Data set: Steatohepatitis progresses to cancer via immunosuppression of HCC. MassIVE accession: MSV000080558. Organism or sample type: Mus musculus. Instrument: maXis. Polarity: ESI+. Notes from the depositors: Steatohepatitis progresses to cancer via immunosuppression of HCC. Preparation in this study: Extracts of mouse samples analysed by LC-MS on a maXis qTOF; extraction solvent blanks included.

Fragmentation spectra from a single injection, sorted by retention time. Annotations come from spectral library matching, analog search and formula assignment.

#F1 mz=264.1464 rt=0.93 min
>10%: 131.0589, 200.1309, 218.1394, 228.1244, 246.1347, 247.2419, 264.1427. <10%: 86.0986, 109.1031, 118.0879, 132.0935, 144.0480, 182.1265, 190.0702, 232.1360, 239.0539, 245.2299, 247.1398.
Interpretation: Ion C11H22NO6+, likely [M+H]+ of C11H21NO6; structure open. Class: Carboxylic acids and derivatives. (p = 0.91).
Possible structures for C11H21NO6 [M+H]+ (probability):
CC(C)CC(NCC(=O)C(O)C(O)CO)C(=O)O 0.19
CC(C)CC(NCC1(O)OCC(O)C1O)C(=O)O (in silico) 0.11
CCC(C)C(NCC(=O)C(O)C(O)CO)C(=O)O 0.04
other 0.66
Fragment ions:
118.0879 C5H12NO2+
190.0702 C7H12NO5+ (C4H10O lost)
218.1394 C10H20NO4+ (CH2O2 lost)
228.1244 C11H18NO4+ (2 H2O lost)
246.1347 C11H20NO5+ (H2O lost)
264.1427 C11H22NO6+ precursor

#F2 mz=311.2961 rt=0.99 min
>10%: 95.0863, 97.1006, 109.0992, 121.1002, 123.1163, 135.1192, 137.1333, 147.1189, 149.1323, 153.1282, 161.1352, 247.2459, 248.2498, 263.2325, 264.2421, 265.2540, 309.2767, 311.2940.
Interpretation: Ion C20H39O2+, likely [M+H]+ of C20H38O2; structure open. (p = 0.92).
Fragment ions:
95.0863 C7H11+
97.1006 C7H13+
109.0992 C8H13+
121.1002 C9H13+
123.1163 C9H15+
137.1333 C10H17+
149.1323 C11H17+
153.1282 C10H17O+
265.2540 C18H33O+ (C2H6O lost)
311.2940 C20H39O2+ precursor

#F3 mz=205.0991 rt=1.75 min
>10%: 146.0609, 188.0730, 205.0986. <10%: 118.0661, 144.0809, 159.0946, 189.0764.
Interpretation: Level 2: Tryptophan | C11H12N2O2 | [M+H]+ | c1ccc2c(CC(N)C(=O)O)c[nH]c2c1 The isomer O=C(O)CNCc1c[nH]c2ccccc12 fits about as well. Compound class: Indoles and derivatives.
Fragment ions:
118.0661 C8H8N+ (C3H5NO2 lost)
144.0809 C10H10N+ (CH3NO2 lost)
146.0609 C9H8NO+ (C2H5NO lost)
205.0986 C11H13N2O2+ precursor

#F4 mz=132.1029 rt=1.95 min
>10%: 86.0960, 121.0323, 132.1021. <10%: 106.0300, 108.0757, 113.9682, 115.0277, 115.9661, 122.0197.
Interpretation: Ion C6H14NO2+, likely [M+H]+ of C6H13NO2; structure open. Class: Carboxylic acids and derivatives. (p = 0.97).
Possible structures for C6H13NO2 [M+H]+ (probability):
Isoleucine, CCC(C)C(N)C(=O)O 0.21
Leucine, CC(C)CC(N)C(=O)O 0.05
other 0.74
Fragment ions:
86.0960 C5H12N+ (CH2O2 lost)
132.1021 C6H14NO2+ precursor

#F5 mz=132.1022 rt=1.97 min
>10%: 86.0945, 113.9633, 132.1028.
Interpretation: Ion C6H14NO2+, likely [M+H]+ of C6H13NO2; structure open. Class: Carboxylic acids and derivatives. (p = 0.99).
Possible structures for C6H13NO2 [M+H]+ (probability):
Leucine, CC(C)CC(N)C(=O)O 0.25
Isoleucine, CCC(C)C(N)C(=O)O 0.11
other 0.64
Fragment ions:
86.0945 C5H12N+ (CH2O2 lost)
132.1028 C6H14NO2+ precursor

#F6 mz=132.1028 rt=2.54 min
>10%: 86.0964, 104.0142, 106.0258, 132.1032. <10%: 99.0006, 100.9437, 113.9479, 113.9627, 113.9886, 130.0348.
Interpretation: Ion C6H14NO2+, likely [M+H]+ of C6H13NO2; structure open. Class: Carboxylic acids and derivatives. (p = 0.97).
Possible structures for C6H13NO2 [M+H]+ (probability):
Isoleucine, CCC(C)C(N)C(=O)O 0.21
Leucine, CC(C)CC(N)C(=O)O 0.05
other 0.74
Fragment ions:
86.0964 C5H12N+ (CH2O2 lost)
132.1032 C6H14NO2+ precursor

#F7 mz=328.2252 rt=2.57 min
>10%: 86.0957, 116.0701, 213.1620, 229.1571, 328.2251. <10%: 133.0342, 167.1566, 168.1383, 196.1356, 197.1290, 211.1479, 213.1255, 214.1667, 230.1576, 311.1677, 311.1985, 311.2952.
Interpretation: Ion C16H30N3O4+, likely [M+H]+ of C16H29N3O4; structure open. Class: Carboxylic acids and derivatives. (p = 0.95).
Possible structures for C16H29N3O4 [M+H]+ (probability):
Leu-Val-Pro, CC(C)CC(N)C(=O)NC(C(=O)N1CCCC1C(=O)O)C(C)C 0.06
Ile-Val-Pro, CCC(C)C(N)C(=O)NC(C(=O)N1CCCC1C(=O)O)C(C)C 0.04
Val-Leu-Pro, CC(C)CC(NC(=O)C(N)C(C)C)C(=O)N1CCCC1C(=O)O 0.03
other 0.87
Fragment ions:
86.0957 C5H12N+
116.0701 C5H10NO2+
168.1383 C10H18NO+
197.1290 C10H17N2O2+
213.1620 C11H21N2O2+
311.1985 C16H27N2O4+ (NH3 lost)
328.2251 C16H30N3O4+ precursor

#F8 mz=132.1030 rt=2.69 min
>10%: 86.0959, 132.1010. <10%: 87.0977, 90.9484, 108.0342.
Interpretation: Ion C6H14NO2+, likely [M+H]+ of C6H13NO2; structure open. Class: Carboxylic acids and derivatives. (p = 0.94).
Possible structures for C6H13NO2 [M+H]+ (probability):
Leucine, CC(C)CC(N)C(=O)O 0.30
Isoleucine, CCC(C)C(N)C(=O)O 0.03
other 0.67
Fragment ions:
86.0959 C5H12N+ (CH2O2 lost)
132.1010 C6H14NO2+ precursor

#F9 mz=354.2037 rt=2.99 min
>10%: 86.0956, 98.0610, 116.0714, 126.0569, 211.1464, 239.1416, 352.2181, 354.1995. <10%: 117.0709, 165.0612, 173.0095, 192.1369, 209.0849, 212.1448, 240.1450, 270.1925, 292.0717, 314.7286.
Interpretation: Ion C17H28N3O5+, likely [M+H]+ of C17H27N3O5; structure open. Class: Carboxylic acids and derivatives. (p = 0.94).
Possible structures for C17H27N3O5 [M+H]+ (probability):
CCC(C)C(NC(=O)C1CCCN1C=O)C(=O)N1CCCC1C(=O)O (in silico) 0.12
CC(C)CC(NC(=O)C1CCCN1C=O)C(=O)N1CCCC1C(=O)O (in silico) 0.06
other 0.82
Fragment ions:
86.0956 C5H12N+
98.0610 C5H8NO+
116.0714 C5H10NO2+
117.0709 C9H9+
192.1369 C12H18NO+
211.1464 C16H19+
212.1448 C15H18N+
354.1995 C17H28N3O5+ precursor

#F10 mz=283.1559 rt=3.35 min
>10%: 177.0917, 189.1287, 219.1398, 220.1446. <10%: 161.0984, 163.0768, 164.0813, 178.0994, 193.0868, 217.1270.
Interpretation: Ion C15H23O5+, likely [M+H]+ of C15H22O5; structure open. (p = 0.95).
Fragment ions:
163.0768 C10H11O2+
177.0917 C11H13O2+
189.1287 C13H17O+ (C2H6O4 lost)
193.0868 C11H13O3+ (C4H10O2 lost)
219.1398 C14H19O2+ (CH2O2 + H2O lost)

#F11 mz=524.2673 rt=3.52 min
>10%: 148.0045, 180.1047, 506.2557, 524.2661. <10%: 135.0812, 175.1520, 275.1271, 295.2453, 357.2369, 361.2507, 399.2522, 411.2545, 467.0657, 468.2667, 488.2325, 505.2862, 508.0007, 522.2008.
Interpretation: The ion is C25H43NNaO7S+. (p = 0.92).
Fragment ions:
135.0812 C9H11O+
175.1520 C10H23S+
180.1047 C7H18NO2S+
357.2369 C21H34NaO3+
506.2557 C25H41NNaO6S+ (H2O lost)
524.2661 C25H43NNaO7S+ precursor

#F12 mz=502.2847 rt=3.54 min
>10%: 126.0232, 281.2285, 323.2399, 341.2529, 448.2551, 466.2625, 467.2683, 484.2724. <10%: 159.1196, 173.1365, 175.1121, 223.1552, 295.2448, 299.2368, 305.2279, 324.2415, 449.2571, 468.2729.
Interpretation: Ion C25H44NO7S+, likely [M+H]+ of C25H43NO7S; structure open. Class: Steroids and steroid derivatives. (p = 0.97).
Possible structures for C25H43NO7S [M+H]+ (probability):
CC(CC(=O)NCCS(=O)(=O)O)C1CCC2C3C(O)C(O)C4CC(O)CCC4(C)C3CCC12C (in silico) 0.14
CC(CC(=O)NCCS(=O)(=O)O)C1CCC2C3C(O)CC4CC(O)CCC4(C)C3CC(O)C12C 0.06
other 0.80
Fragment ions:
126.0232 C2H8NO3S+
159.1196 C9H19S+
173.1365 C10H21S+
175.1121 C12H15O+
223.1552 C10H23O5+
281.2285 C18H33S+
341.2529 C20H37O2S+
448.2551 C25H38NO4S+ (3 H2O lost)
466.2625 C25H40NO5S+ (2 H2O lost)
484.2724 C25H42NO6S+ (H2O lost)

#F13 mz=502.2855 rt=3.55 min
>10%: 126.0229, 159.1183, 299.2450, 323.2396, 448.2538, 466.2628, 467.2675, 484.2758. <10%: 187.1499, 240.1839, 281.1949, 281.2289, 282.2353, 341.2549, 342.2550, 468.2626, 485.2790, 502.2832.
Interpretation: Ion C25H44NO7S+, likely [M+H]+ of C25H43NO7S; structure open. Class: Steroids and steroid derivatives. (p = 0.96).
Possible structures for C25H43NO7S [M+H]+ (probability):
CC(CC(=O)NCCS(=O)(=O)O)C1CCC2C3C(O)C(O)C4CC(O)CCC4(C)C3CCC12C (in silico) 0.14
CC(CC(=O)NCCS(=O)(=O)O)C1CCC2C3C(O)CC4CC(O)CCC4(C)C3CC(O)C12C 0.06
other 0.80
Fragment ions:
126.0229 C2H8NO3S+
281.2289 C18H33S+
448.2538 C25H38NO4S+ (3 H2O lost)
466.2628 C25H40NO5S+ (2 H2O lost)
484.2758 C25H42NO6S+ (H2O lost)
502.2832 C25H44NO7S+ precursor

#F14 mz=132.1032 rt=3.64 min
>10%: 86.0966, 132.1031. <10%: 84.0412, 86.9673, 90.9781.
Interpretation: Ion C6H14NO2+, likely [M+H]+ of C6H13NO2; structure open. Class: Carboxylic acids and derivatives. (p = 0.96).
Possible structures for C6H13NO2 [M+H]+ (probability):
Isoleucine, CCC(C)C(N)C(=O)O 0.19
Leucine, CC(C)CC(N)C(=O)O 0.05
other 0.76
Fragment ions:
86.0966 C5H12N+ (CH2O2 lost)
132.1031 C6H14NO2+ precursor

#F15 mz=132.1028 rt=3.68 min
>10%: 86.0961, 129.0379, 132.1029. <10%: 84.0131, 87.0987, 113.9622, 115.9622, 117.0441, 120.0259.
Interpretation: Ion C6H14NO2+, likely [M+H]+ of C6H13NO2; structure open. Class: Carboxylic acids and derivatives. (p = 0.98).
Possible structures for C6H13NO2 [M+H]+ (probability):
Leucine, CC(C)CC(N)C(=O)O 0.35
Isoleucine, CCC(C)C(N)C(=O)O 0.04
other 0.61
Fragment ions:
86.0961 C5H12N+ (CH2O2 lost)
132.1029 C6H14NO2+ precursor

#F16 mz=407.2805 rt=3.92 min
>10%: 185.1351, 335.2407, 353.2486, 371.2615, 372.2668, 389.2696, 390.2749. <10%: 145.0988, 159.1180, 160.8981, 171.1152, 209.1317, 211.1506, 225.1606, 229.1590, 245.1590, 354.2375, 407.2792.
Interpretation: The ion is C24H39O5+. Class: Steroids and steroid derivatives. (p = 1.00).
Fragment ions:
159.1180 C12H15+
171.1152 C13H15+
209.1317 C16H17+
229.1590 C16H21O+
353.2486 C24H33O2+ (3 H2O lost)
371.2615 C24H35O3+ (2 H2O lost)
389.2696 C24H37O4+ (H2O lost)
407.2792 C24H39O5+ precursor

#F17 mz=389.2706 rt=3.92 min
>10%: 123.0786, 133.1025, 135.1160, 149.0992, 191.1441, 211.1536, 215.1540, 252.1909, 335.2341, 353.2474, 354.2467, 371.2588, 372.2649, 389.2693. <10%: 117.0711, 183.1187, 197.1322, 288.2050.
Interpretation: The ion is C24H37O4+. Class: Steroids and steroid derivatives. (p = 0.99).
Possible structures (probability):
3,12-Diketocholanic acid, CC(CCC(=O)O)C1CCC2C3CCC4CC(=O)CCC4(C)C3CC(=O)C12C as [M+H]+ 0.21
CC(CCC(=O)O)C1CCC2C3C(O)C(O)C4CC(O)CCC4(C)C3CC(O)C12C as [M+H-2H2O]+ 0.08
other 0.71
Fragment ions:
117.0711 C9H9+
123.0786 C8H11O+
133.1025 C10H13+
135.1160 C10H15+
183.1187 C14H15+
191.1441 C13H19O+
197.1322 C15H17+
335.2341 C24H31O+ (3 H2O lost)
353.2474 C24H33O2+ (2 H2O lost)
371.2588 C24H35O3+ (H2O lost)
389.2693 C24H37O4+ precursor

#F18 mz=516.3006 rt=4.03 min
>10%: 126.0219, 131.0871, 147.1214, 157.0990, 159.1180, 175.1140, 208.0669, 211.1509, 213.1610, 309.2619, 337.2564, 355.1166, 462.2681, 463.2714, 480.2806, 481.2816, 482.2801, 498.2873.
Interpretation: Ion C26H46NO7S+, likely [M+H]+ of C26H45NO7S; structure open. Class: Steroids and steroid derivatives. (p = 0.95).
Possible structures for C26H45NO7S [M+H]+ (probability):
taurohyocholic acid, CC(CCC(=O)NCCS(=O)(=O)O)C1CCC2C3C(O)C(O)C4CC(O)CCC4(C)C3CCC12C 0.10
CC(CCC(=O)NCCS(=O)(=O)O)C1CCC2C3(O)CCC4CC(O)CCC4(C)C3CC(O)C12C 0.06
other 0.84
Fragment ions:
126.0219 C2H8NO3S+
147.1214 C8H19S+
159.1180 C12H15+
175.1140 C9H19OS+
211.1509 C13H23S+
309.2619 C20H37S+
462.2681 C26H40NO4S+ (3 H2O lost)
480.2806 C26H42NO5S+ (2 H2O lost)
498.2873 C26H44NO6S+ (H2O lost)

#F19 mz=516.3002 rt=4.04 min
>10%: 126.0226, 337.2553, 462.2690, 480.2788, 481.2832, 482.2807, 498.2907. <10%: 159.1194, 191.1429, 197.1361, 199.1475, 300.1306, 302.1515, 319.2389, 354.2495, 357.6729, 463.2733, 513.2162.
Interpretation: Tentative: taurohyocholic acid (C26H45NO7S, [M+H]+), CC(CCC(=O)NCCS(=O)(=O)O)C1CCC2C3C(O)C(O)C4CC(O)CCC4(C)C3CCC12C, or a close isomer.
Fragment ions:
126.0226 C2H8NO3S+
319.2389 C24H31+
462.2690 C26H40NO4S+ (3 H2O lost)
480.2788 C26H42NO5S+ (2 H2O lost)
498.2907 C26H44NO6S+ (H2O lost)

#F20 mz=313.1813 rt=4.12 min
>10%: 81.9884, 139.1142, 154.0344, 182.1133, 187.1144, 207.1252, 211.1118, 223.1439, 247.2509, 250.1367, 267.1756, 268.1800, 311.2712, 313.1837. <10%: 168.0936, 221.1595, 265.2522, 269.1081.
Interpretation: The ion is C20H25O3+. (p = 0.94).
Fragment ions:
211.1118 C15H15O+
267.1756 C19H23O+ (CH2O2 lost)

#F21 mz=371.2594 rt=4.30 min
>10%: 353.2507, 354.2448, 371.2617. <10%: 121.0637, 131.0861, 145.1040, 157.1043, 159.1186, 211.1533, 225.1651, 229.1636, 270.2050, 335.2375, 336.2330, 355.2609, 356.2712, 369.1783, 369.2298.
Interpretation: The ion is C24H35O3+. (p = 0.91).
Fragment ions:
121.0637 C8H9O+
131.0861 C10H11+
225.1651 C17H21+
335.2375 C24H31O+ (2 H2O lost)
353.2507 C24H33O2+ (H2O lost)
371.2617 C24H35O3+ precursor

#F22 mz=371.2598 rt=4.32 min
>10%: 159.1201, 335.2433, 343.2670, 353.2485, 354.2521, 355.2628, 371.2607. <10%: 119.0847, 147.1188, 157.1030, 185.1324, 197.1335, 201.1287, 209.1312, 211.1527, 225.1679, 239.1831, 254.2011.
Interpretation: The ion is C24H35O3+. (p = 0.98).
Fragment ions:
119.0847 C9H11+
185.1324 C14H17+
197.1335 C15H17+
201.1287 C14H17O+
209.1312 C16H17+
353.2485 C24H33O2+ (H2O lost)
371.2607 C24H35O3+ precursor

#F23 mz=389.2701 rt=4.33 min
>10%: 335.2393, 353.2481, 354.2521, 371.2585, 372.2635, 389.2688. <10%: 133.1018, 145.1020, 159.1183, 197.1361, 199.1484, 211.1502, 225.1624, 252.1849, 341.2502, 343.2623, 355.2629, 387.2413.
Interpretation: The ion is C24H37O4+. Class: Steroids and steroid derivatives. (p = 1.00).
Fragment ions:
133.1018 C10H13+
145.1020 C11H13+
159.1183 C12H15+
199.1484 C15H19+
211.1502 C16H19+
225.1624 C17H21+
335.2393 C24H31O+ (3 H2O lost)
341.2502 C23H33O2+ (CH4O2 lost)
343.2623 C23H35O2+ (CH2O2 lost)
353.2481 C24H33O2+ (2 H2O lost)
371.2585 C24H35O3+ (H2O lost)
389.2688 C24H37O4+ precursor

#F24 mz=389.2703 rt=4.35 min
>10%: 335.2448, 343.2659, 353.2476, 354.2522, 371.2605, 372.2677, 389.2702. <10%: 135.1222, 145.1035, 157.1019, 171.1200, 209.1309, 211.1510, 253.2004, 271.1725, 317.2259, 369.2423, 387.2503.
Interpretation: The ion is C24H37O4+. Class: Steroids and steroid derivatives. (p = 1.00).
Fragment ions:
157.1019 C12H13+
209.1309 C16H17+
317.2259 C24H29+ (H8O4 lost)
343.2659 C23H35O2+ (CH2O2 lost)
353.2476 C24H33O2+ (2 H2O lost)
371.2605 C24H35O3+ (H2O lost)
389.2702 C24H37O4+ precursor

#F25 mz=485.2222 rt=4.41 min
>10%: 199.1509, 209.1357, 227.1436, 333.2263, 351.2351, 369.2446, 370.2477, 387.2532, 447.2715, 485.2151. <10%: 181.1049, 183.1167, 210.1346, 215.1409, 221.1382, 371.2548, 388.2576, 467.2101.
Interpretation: The ion is C24H37O8S+. Class: Steroids and steroid derivatives. (p = 0.99).
Fragment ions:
183.1167 C14H15+
199.1509 C12H23S+
209.1357 C13H21S+
215.1409 C15H19O+
221.1382 C10H21O5+
369.2446 C21H37O3S+
387.2532 C24H35O4+ (H2O4S lost)
467.2101 C24H35O7S+ (H2O lost)
485.2151 C24H37O8S+ precursor

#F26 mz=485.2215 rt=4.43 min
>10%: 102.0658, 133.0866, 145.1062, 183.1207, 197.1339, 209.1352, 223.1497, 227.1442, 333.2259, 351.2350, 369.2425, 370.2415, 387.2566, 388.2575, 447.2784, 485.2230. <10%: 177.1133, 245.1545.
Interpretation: The ion is C24H37O8S+. Class: Steroids and steroid derivatives. (p = 0.99).
Fragment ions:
133.0866 C6H13O3+
145.1062 C8H17S+
177.1133 C8H17O4+
183.1207 C11H19S+
209.1352 C13H21S+
369.2425 C21H37O3S+
387.2566 C24H35O4+ (H2O4S lost)
485.2230 C24H37O8S+ precursor

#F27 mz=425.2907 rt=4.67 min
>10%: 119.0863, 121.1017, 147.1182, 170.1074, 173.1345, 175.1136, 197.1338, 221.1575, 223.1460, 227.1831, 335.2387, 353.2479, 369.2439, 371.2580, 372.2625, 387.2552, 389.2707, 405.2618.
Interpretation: Ion C24H41O6+, likely [M+H]+ of C24H40O6; structure open. Class: Steroids and steroid derivatives. (p = 0.96).
Possible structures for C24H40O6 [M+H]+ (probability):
CC(CCC(=O)O)C1CCC2C3C(O)C(O)C4CC(O)C(O)CC4(C)C3CCC12C 0.16
CC(CCC(=O)O)C1CCC2C3C(O)C(O)C4CC(O)CCC4(C)C3CC(O)C12C 0.12
other 0.72
Fragment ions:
119.0863 C9H11+
121.1017 C9H13+
147.1182 C11H15+
197.1338 C15H17+
223.1460 C17H19+
353.2479 C24H33O2+ (H8O4 lost)
371.2580 C24H35O3+ (3 H2O lost)
389.2707 C24H37O4+ (2 H2O lost)

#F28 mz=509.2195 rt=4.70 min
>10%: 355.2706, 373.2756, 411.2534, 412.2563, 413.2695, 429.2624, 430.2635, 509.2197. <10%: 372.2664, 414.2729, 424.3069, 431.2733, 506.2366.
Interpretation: Ion C24H38NaO8S+, likely [M+Na]+ of C24H38O8S; structure open. (p = 0.92).
Possible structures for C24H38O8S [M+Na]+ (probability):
CC(CCC(=O)O)C1CCC2C3C(O)CC4CC(OS(=O)(=O)O)CCC4(C)C3CC(=O)C12C (in silico) 0.13
CC(CCC(=O)O)C1CCC2C3C(OS(=O)(=O)O)CC4CC(=O)CCC4(C)C3CC(O)C12C 0.13
CC(CCC(=O)O)C1CCC2C3C(=O)CC4CC(O)CCC4(C)C3CC(OS(=O)(=O)O)C12C (in silico) 0.03
other 0.71
Fragment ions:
411.2534 C24H36NaO4+ (H2O4S lost)
413.2695 C24H38NaO4+ (O4S lost)
429.2624 C24H38NaO5+ (SO3 lost)
509.2197 C24H38NaO8S+ precursor

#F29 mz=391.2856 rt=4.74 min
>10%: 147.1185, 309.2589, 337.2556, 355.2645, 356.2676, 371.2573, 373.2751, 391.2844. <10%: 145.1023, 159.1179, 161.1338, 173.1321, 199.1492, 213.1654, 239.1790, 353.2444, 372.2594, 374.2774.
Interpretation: The ion is C24H39O4+. Class: Steroids and steroid derivatives. (p = 1.00).
Fragment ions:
145.1023 C11H13+
159.1179 C12H15+
161.1338 C12H17+
173.1321 C13H17+
199.1492 C15H19+
213.1654 C16H21+
309.2589 C23H33+ (CH6O4 lost)
337.2556 C24H33O+ (3 H2O lost)
355.2645 C24H35O2+ (2 H2O lost)
373.2751 C24H37O3+ (H2O lost)
